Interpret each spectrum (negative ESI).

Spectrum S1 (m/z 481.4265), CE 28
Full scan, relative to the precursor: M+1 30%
481.427 100 C30H57O4- (precursor)
464.421 2
463.417 17 C30H55O3- loss of H2O
435.422 2 C29H55O2- loss of CH2O2
423.385 1 C27H51O3- loss of C3H6O
420.431 1
419.427 19 C29H55O- loss of CH2O3
284.268 2
283.264 1 C18H35O2- loss of C12H22O2
59.014 1 C2H3O2-
Interpretation: Ion formula C30H57O4-; adduct and structure open. Likely class: Fatty Acyls. Estimated probability 1.00. RT 7.4 min.

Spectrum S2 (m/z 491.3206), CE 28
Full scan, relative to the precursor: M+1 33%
491.321 100 C29H47O4S- (precursor)
96.960 50 HO4S-
Interpretation: Ion C29H47O4S-, likely [M-H]- of C29H48O4S; structure open. Likely class: Steroids and steroid derivatives. Estimated probability 0.93. RT 7.1 min.
Possible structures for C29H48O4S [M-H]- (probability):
Hymenosulfate, CC(=CC(C)C1CCC2C3CC=C4CC(OS(=O)(=O)O)CCC4(C)C3CCC12C)C(C)C(C)C: 10%
none of these: 90%

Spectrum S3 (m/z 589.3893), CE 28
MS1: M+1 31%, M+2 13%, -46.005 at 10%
543.384 18 C29H55N2O5S- loss of CH2O2
342.285 4 C20H40NOS-
283.265 12 C18H35O2-
282.282 5
278.125 5
277.123 100
217.120 19 C9H17N2O4-
146.083 36 C6H12NO3-
130.033 8 C5H8NOS-
70.029 5 C3H4NO-
Interpretation: Ion formula C30H57N2O7S-; adduct and structure open. Likely class: Fatty Acyls. Estimated probability 0.98. RT 7.4 min.

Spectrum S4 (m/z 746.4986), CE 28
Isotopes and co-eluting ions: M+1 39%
746.498 100 C39H73NO10P- (precursor)
311.224 66 C18H31O4-
293.213 25 C18H29O3-
256.237 7
255.233 86 C16H31O2-
213.103 7
211.135 13 C12H19O3-
196.037 8 C5H11NO5P-
171.103 17 C9H15O3-
140.012 9 C2H7NO4P-
Interpretation: Ion C39H73NO10P-, likely [M-H]- of C39H74NO10P; structure open. Likely class: Glycerophospholipids. Estimated probability 0.97. RT 7.1 min.

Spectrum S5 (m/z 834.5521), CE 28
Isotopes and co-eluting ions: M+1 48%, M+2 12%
834.541 16
774.530 37
770.535 10
756.521 33
293.213 100 C18H29O3-
255.233 96 C16H31O2-
223.134 23 C13H19O3-
195.139 11 C12H19O2-
113.098 11
78.959 16
Interpretation: C42H80NO10P, [M+HCOO]-: PC 34:2;O2 or an isomer (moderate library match). Belongs to phosphatidylcholine. RT 7.4 min.

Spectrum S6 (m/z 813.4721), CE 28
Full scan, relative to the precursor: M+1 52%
813.477 100 C46H70O10P- (precursor)
327.234 24 C22H31O2-
301.218 58 C20H29O2-
283.264 14 C18H35O2-
281.250 21 C18H33O2-
275.202 46 C18H27O2-
257.227 16 C19H29-
255.234 12 C16H31O2-
152.996 14 C3H6O5P-
59.014 12 C2H3O2-
Interpretation: phosphatidylglycerol (or its isomer BMP); PG 40:10; C46H71O10P; [M-H]-. RT 7.1 min.

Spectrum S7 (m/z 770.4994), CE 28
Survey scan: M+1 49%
770.496 100 C41H73NO10P- (precursor)
335.222 18 C20H31O4-
300.953 10
281.248 12 C18H33O2-
255.234 89 C16H31O2-
196.037 12 C9H8O5-•
193.123 10 C12H17O2-
140.012 11 C2H7NO4P-
78.958 11 O3P-
61.988 55
Interpretation: Ion formula C41H73NO10P-; adduct and structure open. Likely class: Glycerophospholipids. Estimated probability 0.95. RT 7.3 min.

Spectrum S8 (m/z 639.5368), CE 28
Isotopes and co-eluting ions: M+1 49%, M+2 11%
639.530 8 C42H71O4- (precursor)
358.284 9
357.281 100 C24H37O2-
333.280 4
281.249 47 C18H33O2-
277.123 31
255.233 7 C16H31O2-
217.120 8
146.083 16
59.014 6 C2H3O2-
Interpretation: Ion formula C42H71O4-; adduct and structure open. Likely class: Fatty Acyls. Estimated probability 1.00. RT 7.1 min.

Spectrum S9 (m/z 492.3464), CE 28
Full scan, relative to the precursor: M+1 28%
492.347 100 C25H51NO6P- (precursor)
431.295 4 C23H44O5P- loss of C2H7NO
300.947 1
296.304 2
295.301 23 C20H39O- loss of C5H12NO5P
196.038 35 C5H11NO5P-
152.996 2 C3H6O5P-
140.012 22 C2H7NO4P-
122.001 1
78.959 31 O3P-
Interpretation: Ion formula C25H51NO6P-; adduct and structure open. Likely class: Glycerophospholipids. Estimated probability 1.00. RT 7.4 min.

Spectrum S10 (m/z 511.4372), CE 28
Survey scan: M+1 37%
511.438 100 C31H59O5- (precursor)
493.427 24 C31H57O4- loss of H2O
477.431 10
465.433 14 C30H57O3- loss of CH2O2
449.438 9 C30H57O2- loss of CH2O3
437.399 7 C28H53O3- loss of C3H6O2
423.386 15 C27H51O3- loss of C4H8O2
395.354 5 C25H47O3- loss of C6H12O2
255.233 5 C16H31O2-
73.029 4 C3H5O2-
Interpretation: Ion formula C31H59O5-; adduct and structure open. Estimated probability 0.99. RT 7.1 min.

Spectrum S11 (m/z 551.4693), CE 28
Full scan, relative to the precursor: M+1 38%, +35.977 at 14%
551.469 100 C34H63O5- (precursor)
533.458 8 C34H61O4- loss of H2O
515.447 4 C34H59O3- loss of 2 H2O
507.481 2 C33H63O3- loss of CO2
505.464 7 C33H61O3- loss of CH2O2
489.469 6 C33H61O2- loss of CH2O3
465.432 7 C30H57O3- loss of C4H6O2
87.009 8 C3H3O3-
59.014 2 C2H3O2-
57.035 3 C3H5O-
Interpretation: Ion formula C34H63O5-; adduct and structure open. Estimated probability 0.99. RT 7.3 min.

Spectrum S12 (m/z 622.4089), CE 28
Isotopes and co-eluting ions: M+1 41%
622.409 6 C31H61NO9P- (precursor)
563.393 6
562.388 61 C29H57NO7P- loss of C2H4O2
338.316 6
337.312 100 C22H41O2-
255.233 4
242.080 2
224.070 9 C7H15NO5P-
78.959 3
59.014 4 C2H3O2-
Interpretation: Level 3: LPC 22:1 | C30H60NO7P | [M+HCOO]-. RT 7.1 min.

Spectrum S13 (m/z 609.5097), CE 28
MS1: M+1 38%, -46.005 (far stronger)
609.511 100 C37H69O6- (precursor)
591.501 8 C37H67O5- loss of H2O
549.452 5 C34H61O5- loss of C3H8O
465.431 5 C30H57O3- loss of C7H12O3
255.232 5
143.072 6 C7H11O3-
87.009 10 C3H3O3-
73.029 8 C3H5O2-
59.014 10 C2H3O2-
57.035 8 C3H5O-
Interpretation: Ion formula probably C37H69O6-. This ion alone may not settle the call. Estimated probability 0.73. RT 7.1 min.

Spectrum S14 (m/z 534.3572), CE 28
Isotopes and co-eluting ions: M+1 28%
534.361 44 C27H53NO7P- (precursor)
467.301 3
466.308 25 C26H45NO4P- loss of CH8O3
338.316 7
337.312 100 C22H41O2- loss of C5H12NO5P
196.038 10 C5H11NO5P-
140.012 3
96.960 8
78.959 4 O3P-
Interpretation: Level 3: LPE 22:1 | C27H54NO7P | [M-H]-. Double-bond position and branching are not determined. RT 7.2 min.

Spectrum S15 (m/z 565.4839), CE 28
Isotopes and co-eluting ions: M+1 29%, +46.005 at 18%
547.469 18
529.466 9
521.490 9
519.482 14
503.485 14 C34H63O2- loss of CH2O3
479.452 15
300.974 10
87.009 21 C3H3O3-
59.014 100 C2H3O2-
57.035 12 C3H5O-
Interpretation: Ion C35H65O5-, likely [M-H]- of C35H66O5; structure open. Likely class: Fatty Acyls. Estimated probability 0.99. RT 7.4 min.
Possible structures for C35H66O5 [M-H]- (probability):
CCCCCCCCCCCCCCC(O)CCCCCCCC(O)CCCCCC1CC(CC(C)=O)C(=O)O1: 24%
CCCCCCCCC=CCCCCCC(CC(=O)C(=O)C(O)CO)C(O)CCCCCCCCCCCCC: 5%
longanin, CCCCCCCCCCCCCCC(O)CCCCCCCC(O)CCCCCC(O)CC1=CC(C)OC1=O: 3%
none of these: 68%

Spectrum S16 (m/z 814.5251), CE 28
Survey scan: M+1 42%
814.524 100 C43H77NO11P- (precursor)
754.499 11
465.305 18
351.219 20 C20H31O5-
293.213 16 C18H29O3-
284.267 12
283.265 82 C18H35O2-
281.250 14
196.038 11 C5H11NO5P-
78.959 13 O3P-
Interpretation: Ion C43H77NO11P-, likely [M-H]- of C43H78NO11P; structure open. Estimated probability 0.95. RT 7.2 min.

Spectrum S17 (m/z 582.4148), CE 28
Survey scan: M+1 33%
582.413 7 C29H61NO8P- (precursor)
523.397 9
522.393 100 C27H57NO6P- loss of C2H4O2
433.309 9 C23H46O5P- loss of C6H15NO3
168.043 11 C4H11NO4P-
78.959 16 O3P-
58.044 2
Interpretation: Ion formula C29H61NO8P-; adduct and structure open. Likely class: Glycerophospholipids. Estimated probability 0.99. RT 7.4 min.

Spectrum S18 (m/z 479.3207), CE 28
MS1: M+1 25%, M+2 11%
479.321 100 C28H47O4S- (precursor)
435.422 1
300.969 1
283.265 4 C18H35O2- loss of C10H12O2S
96.960 37 HO4S-
61.988 1
Interpretation: Ion C28H47O4S-, likely [M-H]- of C28H48O4S; structure open. Likely class: Steroids and steroid derivatives. Estimated probability 0.98. RT 7.3 min.

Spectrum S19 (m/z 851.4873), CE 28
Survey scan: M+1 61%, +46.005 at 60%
851.489 100 C49H72O10P- (precursor)
327.233 34 C22H31O2-
313.219 30 C21H29O2-
283.243 10 C21H31-
281.250 24 C18H33O2-
269.228 14 C20H29-
255.233 12 C16H31O2-
152.996 19 C3H6O5P-
78.959 10 O3P-
59.014 8 C2H3O2-
Interpretation: Lipid: PG 21:6_22:6 (C49H73O10P, [M-H]-). Chain lengths come from the fragments; sn-positions and double-bond positions are open. RT 7.2 min.

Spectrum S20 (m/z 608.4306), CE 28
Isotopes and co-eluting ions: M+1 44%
608.425 41 C31H63NO8P- (precursor)
549.413 9
548.409 100 C29H59NO6P- loss of C2H4O2
459.325 7 C25H48O5P- loss of C6H15NO3
300.983 7
300.940 5
168.043 9 C4H11NO4P-
78.959 16 O3P-
61.988 11
59.014 5 C2H3O2-
Interpretation: Ion formula C31H63NO8P-; adduct and structure open. Likely class: Glycerophospholipids. Estimated probability 0.98. RT 7.4 min.

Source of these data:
Sample origin: Mus musculus
Instrument: Thermo Q Exactive HF hybrid Orbitrap
Study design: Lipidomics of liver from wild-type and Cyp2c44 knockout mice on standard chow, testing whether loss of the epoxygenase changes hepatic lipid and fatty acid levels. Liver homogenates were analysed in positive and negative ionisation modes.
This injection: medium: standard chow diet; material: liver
Project: Untargeted lipidomics of WT and Cyp2c44(-/-) mice liver.
Accession: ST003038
